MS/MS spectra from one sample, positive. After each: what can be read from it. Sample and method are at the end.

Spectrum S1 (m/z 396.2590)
dominant, above 50% of base peak:
131.0704 [C6H11O3+], 59.0494 [C3H7O+]
major, 15-50%:
103.0755 [C5H11O2+]
minor, 4-15%:
115.0755 [C6H11O2+]
trace, below 4%:
117.0912
Likely formula C18H34O8 ([M+NH4]+, ion C18H38NO8+). Confidence 0.93. Retention time: 949 s.

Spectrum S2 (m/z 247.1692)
dominant, above 50% of base peak:
247.1693 [C16H23O2+ (precursor)], 205.1589 [C14H21O+ loss of C2H2O]
major, 15-50%:
229.1589 [C16H21O+ loss of H2O], 229.1229, 201.1276 [C14H17O+ loss of C2H6O], 187.1484 [C14H19+ loss of C2H4O2], 173.0963 [C12H13O+ loss of C4H10O]
minor, 4-15%:
215.0467, 189.1277 [C13H17O+ loss of C3H6O], 187.1120 [C13H15O+ loss of C3H8O]
Ion formula C16H23O2+; adduct and structure open. Confidence 0.99. Retention time: 949 s.

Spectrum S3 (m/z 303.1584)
dominant, above 50% of base peak:
257.1537 [C17H21O2+ loss of CH2O2]
major, 15-50%:
303.1581 [C18H23O4+ (precursor)], 285.1849
minor, 4-15%:
285.1481 [C18H21O3+ loss of H2O], 271.1321, 267.1747, 243.1384 [C16H19O2+ loss of C2H4O2], 211.1484 [C16H19+ loss of C2H4O4], 157.1015 [C12H13+ loss of C6H10O4], 97.0650 [C6H9O+]
Ion formula C18H23O4+; adduct and structure open. Confidence 0.98. Retention time: 950 s.

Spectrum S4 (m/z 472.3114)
dominant, above 50% of base peak:
103.0391 [C4H7O3+]
major, 15-50%:
174.0586, 160.0429, 147.0654 [C6H11O4+], 128.0530
minor, 4-15%:
238.0068, 195.9960, 119.0705 [C5H11O3+], 87.0443 [C4H7O2+], 59.0494 [C3H7O+]
Likely formula C21H42O10 ([M+NH4]+, ion C21H46NO10+). Likely class: Carboxylic acids and derivatives. Confidence 0.98. Retention time: 948 s.
Candidates for C21H42O10 [M+NH4]+, with the chance of each: 0.11 COCCOCCOCCOCCOCCOCCOCCOCC(=O)OC(C)(C)C | 0.89 other

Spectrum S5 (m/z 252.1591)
dominant, above 50% of base peak:
206.1542 [C13H20NO+ loss of CH2O2]
major, 15-50%:
252.1595 [C14H22NO3+ (precursor)], 234.1489 [C14H20NO2+ loss of H2O]
Likely formula C14H21NO3 ([M+H]+, ion C14H22NO3+). Confidence 0.93. Retention time: 950 s.
Candidates for C14H21NO3 [M+H]+, with the chance of each: 0.10 CC(C)CC(NCCc1ccc(O)cc1)C(=O)O | 0.06 8-(5-hydroxy-6-methyl-2-pyridinyl)octanoic acid, Cc1nc(CCCCCCCC(=O)O)ccc1O | 0.05 2-[(2-hydroxy-2-phenylethyl)amino]-4-methylpentanoic acid, CC(C)CC(NCC(O)c1ccccc1)C(=O)O | 0.79 other

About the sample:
Mass spectrometer: Q Exactive HF
Run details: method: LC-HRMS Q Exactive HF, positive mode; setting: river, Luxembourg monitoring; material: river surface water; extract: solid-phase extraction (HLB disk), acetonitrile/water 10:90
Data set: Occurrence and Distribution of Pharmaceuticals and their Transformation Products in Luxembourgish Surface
